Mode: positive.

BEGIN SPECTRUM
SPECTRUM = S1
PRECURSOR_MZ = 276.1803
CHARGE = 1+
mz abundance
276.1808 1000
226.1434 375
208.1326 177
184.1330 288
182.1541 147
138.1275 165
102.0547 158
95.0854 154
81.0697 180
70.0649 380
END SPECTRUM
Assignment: Ion C13H26NO5+, likely [M+H]+ of C13H25NO5; structure open. Estimated probability 0.84. Observed at 231 s.
Assigned peaks: 70.0649: C4H8N+; 81.0697: C6H9+; 95.0854: C7H11+; 102.0547: C4H8NO2+; 138.1275: C9H16N+; 182.1541: C11H20NO+ (loss of C2H6O4); 184.1330: C10H18NO2+ (loss of C3H8O3); 208.1326: C12H18NO2+ (loss of CH8O3); 226.1434: C12H20NO3+ (loss of CH6O2); 276.1808: C13H26NO5+ precursor

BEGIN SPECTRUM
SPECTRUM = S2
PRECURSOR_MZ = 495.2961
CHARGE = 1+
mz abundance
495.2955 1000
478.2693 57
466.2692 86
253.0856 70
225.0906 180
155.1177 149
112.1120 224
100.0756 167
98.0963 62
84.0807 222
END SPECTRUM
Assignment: Ion C28H39N4O4+, likely [M+H]+ of C28H38N4O4; structure open. Estimated probability 0.97. Observed at 232 s.
Chance of each structure for C28H38N4O4 [M+H]+: O=C1CC2NCCCNCCCCN(CCCN1)C(=O)CCc1ccc(O)c(c1)Oc1ccc2cc1 (in silico) 0.17; O=C1CC2NCCCNCCCCN(CCCN1)C(=O)C(Cc1ccc(O)cc1)c1cc2ccc1O (in silico) 0.03; not listed 0.80
Assigned peaks: 84.0807: C5H10N+; 98.0963: C6H12N+; 100.0756: C5H10NO+; 112.1120: C7H14N+; 155.1177: C8H15N2O+; 225.0906: C15H13O2+; 253.0856: C16H13O3+; 466.2692: C27H36N3O4+ (loss of CH3N); 478.2693: C28H36N3O4+ (loss of NH3); 495.2955: C28H39N4O4+ precursor

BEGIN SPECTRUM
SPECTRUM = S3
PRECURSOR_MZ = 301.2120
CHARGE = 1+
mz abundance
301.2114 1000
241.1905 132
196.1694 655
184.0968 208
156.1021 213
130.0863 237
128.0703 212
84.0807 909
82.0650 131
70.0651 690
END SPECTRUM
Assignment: Ion C15H29N2O4+, likely [M+H]+ of C15H28N2O4; structure open. Likely class: Carboxylic acids and derivatives. Estimated probability 0.94. Observed at 234 s.
Chance of each structure for C15H28N2O4 [M+H]+: CCCCCCC(=O)NCCCCC(NC(C)=O)C(=O)O (in silico) 0.18; CCCCCCC(=O)NC(CCCCNC(C)=O)C(=O)O (in silico) 0.04; not listed 0.78
Assigned peaks: 70.0651: C4H8N+; 82.0650: C5H8N+; 84.0807: C5H10N+; 128.0703: C6H10NO2+; 130.0863: C6H12NO2+; 156.1021: C8H14NO2+; 184.0968: C9H14NO3+; 196.1694: C12H22NO+; 241.1905: C13H25N2O2+ (loss of C2H4O2); 301.2114: C15H29N2O4+ precursor

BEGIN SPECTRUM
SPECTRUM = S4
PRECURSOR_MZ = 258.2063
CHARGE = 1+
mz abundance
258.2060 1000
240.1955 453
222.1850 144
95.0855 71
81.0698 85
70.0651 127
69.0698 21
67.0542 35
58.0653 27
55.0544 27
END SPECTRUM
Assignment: Ion C14H28NO3+, likely [M+H]+ of C14H27NO3; structure open. Estimated probability 0.99. Observed at 234 s.
Chance of each structure for C14H27NO3 [M+H]+: CC1NC(CCCCCCCC(=O)O)CCC1O 0.46; not listed 0.54
Assigned peaks: 55.0544: C4H7+; 58.0653: C3H8N+; 67.0542: C5H7+; 69.0698: C5H9+; 70.0651: C4H8N+; 81.0698: C6H9+; 95.0855: C7H11+; 222.1850: C14H24NO+ (loss of 2 H2O); 240.1955: C14H26NO2+ (loss of H2O); 258.2060: C14H28NO3+ precursor

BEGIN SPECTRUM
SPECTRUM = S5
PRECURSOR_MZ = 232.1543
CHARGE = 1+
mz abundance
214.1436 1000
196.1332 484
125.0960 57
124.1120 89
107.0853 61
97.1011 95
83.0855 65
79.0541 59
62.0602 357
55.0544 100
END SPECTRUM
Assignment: Ion formula C11H22NO4+; adduct and structure open. Estimated probability 1.00. Observed at 235 s.
Assigned peaks: 55.0544: C4H7+; 62.0602: C2H8NO+; 79.0541: C6H7+; 83.0855: C6H11+; 97.1011: C7H13+; 107.0853: C8H11+; 124.1120: C8H14N+; 125.0960: C8H13O+; 196.1332: C11H18NO2+ (loss of 2 H2O); 214.1436: C11H20NO3+ (loss of H2O)

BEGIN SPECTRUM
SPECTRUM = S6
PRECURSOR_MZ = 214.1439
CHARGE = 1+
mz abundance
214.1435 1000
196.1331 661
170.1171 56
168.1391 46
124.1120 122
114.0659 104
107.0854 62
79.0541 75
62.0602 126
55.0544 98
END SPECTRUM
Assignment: Ion formula C11H20NO3+; adduct and structure open. Estimated probability 0.99. Observed at 235 s.
Assigned peaks: 55.0544: C4H7+; 62.0602: C2H8NO+; 79.0541: C6H7+; 107.0854: C8H11+; 124.1120: C8H14N+ (loss of C3H6O3); 170.1171: C9H16NO2+ (loss of C2H4O); 196.1331: C11H18NO2+ (loss of H2O); 214.1435: C11H20NO3+ precursor

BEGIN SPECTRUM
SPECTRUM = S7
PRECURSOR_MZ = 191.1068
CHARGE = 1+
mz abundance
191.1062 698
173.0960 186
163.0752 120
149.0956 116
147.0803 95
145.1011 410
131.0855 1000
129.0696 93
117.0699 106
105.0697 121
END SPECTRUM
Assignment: Ion formula C12H15O2+; adduct and structure open. Possibly formed in the source. Estimated probability 1.00. Observed at 235 s.
Assigned peaks: 105.0697: C8H9+ (loss of C4H6O2); 117.0699: C9H9+ (loss of C3H6O2); 129.0696: C10H9+ (loss of C2H6O2); 131.0855: C10H11+ (loss of C2H4O2); 145.1011: C11H13+ (loss of CH2O2); 147.0803: C10H11O+ (loss of C2H4O); 149.0956: C10H13O+ (loss of C2H2O); 163.0752: C10H11O2+ (loss of C2H4); 173.0960: C12H13O+ (loss of H2O); 191.1062: C12H15O2+ precursor

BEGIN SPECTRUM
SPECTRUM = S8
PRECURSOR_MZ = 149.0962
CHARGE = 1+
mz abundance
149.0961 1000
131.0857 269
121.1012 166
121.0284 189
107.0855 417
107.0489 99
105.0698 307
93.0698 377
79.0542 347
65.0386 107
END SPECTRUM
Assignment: Ion formula C10H13O+; adduct and structure open. Possibly formed in the source. Estimated probability 1.00. Observed at 237 s.
Assigned peaks: 65.0386: C5H5+ (loss of C5H8O); 79.0542: C6H7+ (loss of C4H6O); 93.0698: C7H9+ (loss of C3H4O); 105.0698: C8H9+ (loss of C2H4O); 107.0489: C7H7O+ (loss of C3H6); 107.0855: C8H11+ (loss of C2H2O); 121.1012: C9H13+ (loss of CO); 131.0857: C10H11+ (loss of H2O); 149.0961: C10H13O+ precursor

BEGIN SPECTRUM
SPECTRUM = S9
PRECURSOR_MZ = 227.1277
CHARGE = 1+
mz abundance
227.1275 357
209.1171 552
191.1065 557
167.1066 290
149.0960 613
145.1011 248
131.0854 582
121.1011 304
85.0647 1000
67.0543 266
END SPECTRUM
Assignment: [M+H]+ of C12H18O4. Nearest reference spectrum 12-hydroxyjasmonic acid, O=C(O)CC1CCC(=O)C1CC=CCCO; the fit is partial, so an isomer is as likely. Observed at 237 s.
Assigned peaks: 67.0543: C5H7+; 85.0647: C5H9O+; 131.0854: C10H11+ (loss of C2H8O4); 145.1011: C11H13+ (loss of CH6O4); 149.0960: C10H13O+ (loss of C2H6O3); 167.1066: C10H15O2+ (loss of C2H4O2); 191.1065: C12H15O2+ (loss of 2 H2O); 209.1171: C12H17O3+ (loss of H2O); 227.1275: C12H19O4+ precursor

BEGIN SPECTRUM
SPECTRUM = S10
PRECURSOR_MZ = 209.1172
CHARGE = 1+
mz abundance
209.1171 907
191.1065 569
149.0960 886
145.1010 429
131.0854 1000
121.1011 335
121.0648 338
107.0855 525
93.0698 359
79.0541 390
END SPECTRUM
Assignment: Ion formula C12H17O3+; adduct and structure open. Estimated probability 1.00. Observed at 238 s.
Assigned peaks: 79.0541: C6H7+; 93.0698: C7H9+; 107.0855: C8H11+; 121.0648: C8H9O+ (loss of C4H8O2); 121.1011: C9H13+ (loss of C3H4O3); 131.0854: C10H11+ (loss of C2H6O3); 145.1010: C11H13+ (loss of CH2O2 + H2O); 149.0960: C10H13O+ (loss of C2H4O2); 191.1065: C12H15O2+ (loss of H2O); 209.1171: C12H17O3+ precursor

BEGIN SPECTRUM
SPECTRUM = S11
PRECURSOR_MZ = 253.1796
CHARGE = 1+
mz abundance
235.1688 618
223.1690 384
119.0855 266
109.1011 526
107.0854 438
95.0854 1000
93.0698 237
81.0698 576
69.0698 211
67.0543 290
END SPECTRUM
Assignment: Ion C15H25O3+, likely [M+H]+ of C15H24O3; structure open. Estimated probability 0.87. Observed at 238 s.
Assigned peaks: 67.0543: C5H7+; 69.0698: C5H9+; 81.0698: C6H9+; 93.0698: C7H9+; 95.0854: C7H11+; 107.0854: C8H11+; 109.1011: C8H13+; 119.0855: C9H11+; 223.1690: C14H23O2+ (loss of CH2O); 235.1688: C15H23O2+ (loss of H2O)

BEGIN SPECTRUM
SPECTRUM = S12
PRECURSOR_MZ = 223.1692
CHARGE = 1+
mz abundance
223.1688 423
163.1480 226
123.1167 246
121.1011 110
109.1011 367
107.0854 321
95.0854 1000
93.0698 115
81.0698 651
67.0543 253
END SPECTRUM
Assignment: Ion formula C14H23O2+; adduct and structure open. Estimated probability 1.00. May be an in-source fragment of S11. Observed at 238 s.
Assigned peaks: 67.0543: C5H7+; 81.0698: C6H9+; 93.0698: C7H9+; 95.0854: C7H11+; 107.0854: C8H11+; 109.1011: C8H13+; 121.1011: C9H13+; 123.1167: C9H15+; 163.1480: C12H19+ (loss of C2H4O2); 223.1688: C14H23O2+ precursor

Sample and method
Species: Mus musculus
Instrument: Q Exactive
Preparation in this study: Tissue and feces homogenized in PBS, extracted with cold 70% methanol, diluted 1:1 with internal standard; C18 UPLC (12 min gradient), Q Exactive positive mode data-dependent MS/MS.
Genotype: Baat knockout
Material: feces
Extract: 70% methanol
Data set: BAAT knockout mouse metabolome
